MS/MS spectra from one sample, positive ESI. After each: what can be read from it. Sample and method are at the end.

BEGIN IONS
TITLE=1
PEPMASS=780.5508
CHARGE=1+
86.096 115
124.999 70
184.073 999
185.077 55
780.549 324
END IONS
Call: Level 3: PC 36:5 | C44H78NO8P | [M+H]+. Eluted at 12.3 min. Collision energy 15.
Fragment ions: m/z 780.549 precursor | m/z 184.073 C5H15NO4P+ | m/z 124.999 C2H6O4P+ | m/z 86.096 C5H12N+

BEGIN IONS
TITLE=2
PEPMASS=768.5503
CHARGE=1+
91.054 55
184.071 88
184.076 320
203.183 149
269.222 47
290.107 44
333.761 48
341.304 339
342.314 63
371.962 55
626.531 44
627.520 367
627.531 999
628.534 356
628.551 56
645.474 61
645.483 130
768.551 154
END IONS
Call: Composition C43H79NO8P+; not identified further. Likely class: Glycerophospholipids. Confidence 0.96. Eluted at 12.3 min. Collision energy 15.
Fragment ions: m/z 768.551 precursor | m/z 626.531 C37H73NO4P+ (loss of C6H6O4) | m/z 184.076 C12H10NO+ | m/z 91.054 C7H7+

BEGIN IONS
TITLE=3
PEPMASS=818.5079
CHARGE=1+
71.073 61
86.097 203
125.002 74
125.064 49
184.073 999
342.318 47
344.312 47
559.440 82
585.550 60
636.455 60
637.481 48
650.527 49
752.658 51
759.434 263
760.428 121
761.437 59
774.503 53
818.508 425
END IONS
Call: Lipid PC 36:5 (C44H78NO8P, [M+K]+); chains and positions are not fixed. Another ion of the same compound would help confirm this. Confidence 0.91. Eluted at 12.4 min. Collision energy 15.
Fragment ions: m/z 818.508 precursor | m/z 342.318 C24H40N+ | m/z 184.073 C5H15NO4P+ | m/z 86.097 C5H12N+

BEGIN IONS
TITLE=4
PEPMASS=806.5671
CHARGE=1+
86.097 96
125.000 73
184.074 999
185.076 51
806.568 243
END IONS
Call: PC 38:6, C46H80NO8P, [M+H]+; phosphatidylcholine by its class-specific fragments. Only the total of carbons and double bonds is known. Eluted at 12.4 min. Collision energy 15.
Fragment ions: m/z 806.568 precursor | m/z 184.074 C5H15NO4P+ | m/z 125.000 C2H6O4P+ | m/z 86.097 C5H12N+

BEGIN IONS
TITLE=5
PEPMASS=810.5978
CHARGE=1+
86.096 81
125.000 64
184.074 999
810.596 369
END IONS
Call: Fragments are those of a phosphatidylcholine. Mass fits PC 38:4, C46H84NO8P, as [M+H]+. Eluted at 12.4 min. Collision energy 15.
Fragment ions: m/z 810.596 precursor | m/z 184.074 C5H15NO4P+ | m/z 125.000 C2H6O4P+ | m/z 86.096 C5H12N+

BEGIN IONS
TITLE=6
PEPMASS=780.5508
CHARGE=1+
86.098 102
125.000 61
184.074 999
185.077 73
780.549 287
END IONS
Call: [M+H]+ of PC 36:5, C44H78NO8P (rule-based lipid annotation). Only the total of carbons and double bonds is known. Eluted at 12.5 min. Collision energy 15.
Fragment ions: m/z 780.549 precursor | m/z 184.074 C5H15NO4P+ | m/z 125.000 C2H6O4P+

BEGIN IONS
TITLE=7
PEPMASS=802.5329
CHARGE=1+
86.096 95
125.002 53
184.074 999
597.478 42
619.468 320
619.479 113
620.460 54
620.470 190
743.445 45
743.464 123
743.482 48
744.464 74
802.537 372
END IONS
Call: Composition C44H78NNaO8P+; not identified further. Likely class: Glycerophospholipids. Another ion of the same compound would help confirm this. Confidence 0.98. Eluted at 12.5 min. Collision energy 15.
Fragment ions: m/z 802.537 precursor | m/z 743.464 C41H69NaO8P+ (loss of C3H9N) | m/z 86.096 C5H12N+

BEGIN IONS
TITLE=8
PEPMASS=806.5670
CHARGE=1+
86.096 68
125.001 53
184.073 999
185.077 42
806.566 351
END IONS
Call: phosphatidylcholine; PC 38:6; C46H80NO8P; [M+H]+. Only the total of carbons and double bonds is known. Eluted at 12.5 min. Collision energy 15.
Fragment ions: m/z 806.566 precursor | m/z 184.073 C5H15NO4P+ | m/z 125.001 C2H6O4P+ | m/z 86.096 C5H12N+

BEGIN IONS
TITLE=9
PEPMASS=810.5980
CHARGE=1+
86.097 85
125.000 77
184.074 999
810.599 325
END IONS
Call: Lipid: PC 38:4 (C46H84NO8P, [M+H]+). Only the total of carbons and double bonds is known. Eluted at 12.5 min. Collision energy 15.
Fragment ions: m/z 810.599 precursor | m/z 184.074 C5H15NO4P+ | m/z 125.000 C2H6O4P+ | m/z 86.097 C5H12N+

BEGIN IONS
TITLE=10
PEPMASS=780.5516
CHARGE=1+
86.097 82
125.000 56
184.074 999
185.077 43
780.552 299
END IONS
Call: [M+H]+ of PC 36:5, C44H78NO8P (rule-based lipid annotation). Eluted at 12.6 min. Collision energy 15.
Fragment ions: m/z 780.552 precursor | m/z 184.074 C5H15NO4P+ | m/z 125.000 C2H6O4P+ | m/z 86.097 C5H12N+

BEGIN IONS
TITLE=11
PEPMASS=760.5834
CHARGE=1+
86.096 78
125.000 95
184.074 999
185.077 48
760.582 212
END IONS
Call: Fragments are those of a phosphatidylcholine. Mass fits PC 34:1, C42H82NO8P, as [M+H]+. Sum composition; the individual chains are not resolved. Eluted at 12.6 min. Collision energy 15.
Fragment ions: m/z 760.582 precursor | m/z 184.074 C5H15NO4P+ | m/z 125.000 C2H6O4P+ | m/z 86.096 C5H12N+

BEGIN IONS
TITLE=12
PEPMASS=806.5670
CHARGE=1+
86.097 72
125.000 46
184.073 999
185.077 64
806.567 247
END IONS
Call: [M+H]+ of PC 38:6, C46H80NO8P (rule-based lipid annotation). Eluted at 12.7 min. Collision energy 15.
Fragment ions: m/z 806.567 precursor | m/z 184.073 C5H15NO4P+ | m/z 125.000 C2H6O4P+ | m/z 86.097 C5H12N+

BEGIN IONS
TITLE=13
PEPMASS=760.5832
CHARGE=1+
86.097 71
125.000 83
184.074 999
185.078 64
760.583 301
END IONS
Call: phosphatidylcholine; PC 34:1; C42H82NO8P; [M+H]+. Eluted at 12.8 min. Collision energy 15.
Fragment ions: m/z 760.583 precursor | m/z 184.074 C5H15NO4P+ | m/z 125.000 C2H6O4P+ | m/z 86.097 C5H12N+

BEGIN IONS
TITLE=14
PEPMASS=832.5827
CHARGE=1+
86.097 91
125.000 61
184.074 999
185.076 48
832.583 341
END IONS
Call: Fragments are those of a phosphatidylcholine. Mass fits PC 40:7, C48H82NO8P, as [M+H]+. Sum composition; the individual chains are not resolved. Eluted at 12.9 min. Collision energy 15.
Fragment ions: m/z 832.583 precursor | m/z 184.074 C5H15NO4P+ | m/z 125.000 C2H6O4P+ | m/z 86.097 C5H12N+

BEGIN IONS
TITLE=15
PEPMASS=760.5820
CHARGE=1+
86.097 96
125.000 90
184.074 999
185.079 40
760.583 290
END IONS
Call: Fragments are those of a phosphatidylcholine. Mass fits PC 34:1, C42H82NO8P, as [M+H]+. Eluted at 12.9 min. Collision energy 15.
Fragment ions: m/z 760.583 precursor | m/z 184.074 C5H15NO4P+ | m/z 125.000 C2H6O4P+ | m/z 86.097 C5H12N+

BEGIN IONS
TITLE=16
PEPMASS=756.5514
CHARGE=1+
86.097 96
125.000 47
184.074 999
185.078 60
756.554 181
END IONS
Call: Fragments are those of a phosphatidylcholine. Mass fits PC 34:3, C42H78NO8P, as [M+H]+. Eluted at 12.9 min. Collision energy 15.
Fragment ions: m/z 756.554 precursor | m/z 184.074 C5H15NO4P+ | m/z 125.000 C2H6O4P+ | m/z 86.097 C5H12N+

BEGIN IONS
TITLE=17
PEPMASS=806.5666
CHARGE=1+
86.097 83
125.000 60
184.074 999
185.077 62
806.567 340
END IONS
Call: Lipid PC 38:6 (C46H80NO8P, [M+H]+); chains and positions are not fixed. Confidence 0.97. Eluted at 12.9 min. Collision energy 15.
Fragment ions: m/z 806.567 precursor | m/z 184.074 C5H15NO4P+ | m/z 125.000 C2H6O4P+ | m/z 86.097 C5H12N+

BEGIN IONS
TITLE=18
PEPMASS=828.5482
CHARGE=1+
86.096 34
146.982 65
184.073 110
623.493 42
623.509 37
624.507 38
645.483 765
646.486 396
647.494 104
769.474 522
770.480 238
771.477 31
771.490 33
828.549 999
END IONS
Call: Composition C46H80NNaO8P+; not identified further. Likely class: Glycerophospholipids. Confidence 0.98. Eluted at 12.9 min. Collision energy 15.
Fragment ions: m/z 828.549 precursor | m/z 146.982 C2H5NaO4P+ | m/z 86.096 C5H12N+

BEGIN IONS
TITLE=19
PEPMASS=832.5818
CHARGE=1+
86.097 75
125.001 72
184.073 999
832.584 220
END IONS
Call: PC 40:7, C48H82NO8P, [M+H]+; phosphatidylcholine by its class-specific fragments. Eluted at 13.0 min. Collision energy 15.
Fragment ions: m/z 832.584 precursor | m/z 184.073 C5H15NO4P+ | m/z 125.001 C2H6O4P+ | m/z 86.097 C5H12N+

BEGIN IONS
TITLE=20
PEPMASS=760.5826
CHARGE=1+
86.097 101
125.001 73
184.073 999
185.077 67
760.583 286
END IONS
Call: Lipid: PC 34:1 (C42H82NO8P, [M+H]+). Only the total of carbons and double bonds is known. Eluted at 13.0 min. Collision energy 15.
Fragment ions: m/z 760.583 precursor | m/z 184.073 C5H15NO4P+ | m/z 125.001 C2H6O4P+ | m/z 86.097 C5H12N+

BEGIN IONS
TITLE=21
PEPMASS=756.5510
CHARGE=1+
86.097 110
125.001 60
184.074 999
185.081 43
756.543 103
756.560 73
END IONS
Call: Level 3: PC 34:3 | C42H78NO8P | [M+H]+. Eluted at 13.0 min. Collision energy 15.
Fragment ions: m/z 756.560 precursor | m/z 185.081 C9H13O4+ | m/z 184.074 C5H15NO4P+ | m/z 125.001 C2H6O4P+ | m/z 86.097 C5H12N+

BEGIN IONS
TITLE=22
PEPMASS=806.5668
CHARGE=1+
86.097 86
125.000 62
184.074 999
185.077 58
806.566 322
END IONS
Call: Lipid PC 38:6 (C46H80NO8P, [M+H]+); chains and positions are not fixed. Confidence 0.97. Eluted at 13.0 min. Collision energy 15.
Fragment ions: m/z 806.566 precursor | m/z 184.074 C5H15NO4P+ | m/z 125.000 C2H6O4P+ | m/z 86.097 C5H12N+

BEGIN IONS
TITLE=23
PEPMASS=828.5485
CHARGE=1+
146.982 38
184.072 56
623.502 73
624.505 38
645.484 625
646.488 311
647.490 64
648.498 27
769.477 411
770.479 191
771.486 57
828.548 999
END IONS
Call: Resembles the [M+Na]+ spectrum of PC 36:5 (m/z 802.5357); the precursor differs by +C2H2. That gives C46H80NO8P ([M+Na]+). The scaffold is a hypothesis. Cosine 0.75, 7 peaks. Eluted at 13.1 min. Collision energy 15.
Fragment ions: m/z 828.548 precursor | m/z 769.477 C43H71NaO8P+ (loss of C3H9N) | m/z 146.982 C2H5NaO4P+

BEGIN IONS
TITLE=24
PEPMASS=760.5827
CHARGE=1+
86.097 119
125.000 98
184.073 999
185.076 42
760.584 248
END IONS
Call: C42H83NO8P+; most likely C42H82NO8P as [M+H]+. No structure assigned. Confidence 0.94. Eluted at 13.1 min. Collision energy 15.
Fragment ions: m/z 760.584 precursor | m/z 184.073 C5H15NO4P+ | m/z 125.000 C2H6O4P+ | m/z 86.097 C5H12N+

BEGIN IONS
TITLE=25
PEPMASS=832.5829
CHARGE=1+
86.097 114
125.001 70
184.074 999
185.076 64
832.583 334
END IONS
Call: Fragments are those of a phosphatidylcholine. Mass fits PC 40:7, C48H82NO8P, as [M+H]+. Only the total of carbons and double bonds is known. Eluted at 13.1 min. Collision energy 15.
Fragment ions: m/z 832.583 precursor | m/z 184.074 C5H15NO4P+ | m/z 125.001 C2H6O4P+ | m/z 86.097 C5H12N+

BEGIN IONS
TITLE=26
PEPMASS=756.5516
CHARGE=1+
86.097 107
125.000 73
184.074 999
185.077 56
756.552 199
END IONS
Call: Level 3: PC 34:3 | C42H78NO8P | [M+H]+. Only the total of carbons and double bonds is known. Eluted at 13.2 min. Collision energy 15.
Fragment ions: m/z 756.552 precursor | m/z 184.074 C5H15NO4P+ | m/z 125.000 C2H6O4P+ | m/z 86.097 C5H12N+

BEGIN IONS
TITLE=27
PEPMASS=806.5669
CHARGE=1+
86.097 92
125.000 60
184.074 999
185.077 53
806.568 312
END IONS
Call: Fragments are those of a phosphatidylcholine. Mass fits PC 38:6, C46H80NO8P, as [M+H]+. Eluted at 13.2 min. Collision energy 15.
Fragment ions: m/z 806.568 precursor | m/z 184.074 C5H15NO4P+ | m/z 125.000 C2H6O4P+ | m/z 86.097 C5H12N+

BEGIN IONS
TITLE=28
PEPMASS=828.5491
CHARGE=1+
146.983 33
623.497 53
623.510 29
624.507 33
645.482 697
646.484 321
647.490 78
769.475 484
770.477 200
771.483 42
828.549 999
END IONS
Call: Composition C46H80NNaO8P+; not identified further. Likely class: Glycerophospholipids. Confidence 0.98. Eluted at 13.2 min. Collision energy 15.

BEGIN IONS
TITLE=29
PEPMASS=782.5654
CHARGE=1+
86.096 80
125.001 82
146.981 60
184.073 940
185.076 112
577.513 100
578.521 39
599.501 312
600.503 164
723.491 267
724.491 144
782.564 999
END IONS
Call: Level 3: C42H82NO8P | [M+Na]+ | PC 34:1 or isomer. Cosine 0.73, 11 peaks. Eluted at 13.2 min. Collision energy 15.
Fragment ions: m/z 782.564 precursor | m/z 86.096 C5H12N+

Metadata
Instrument: Waters SYNAPT G2-S
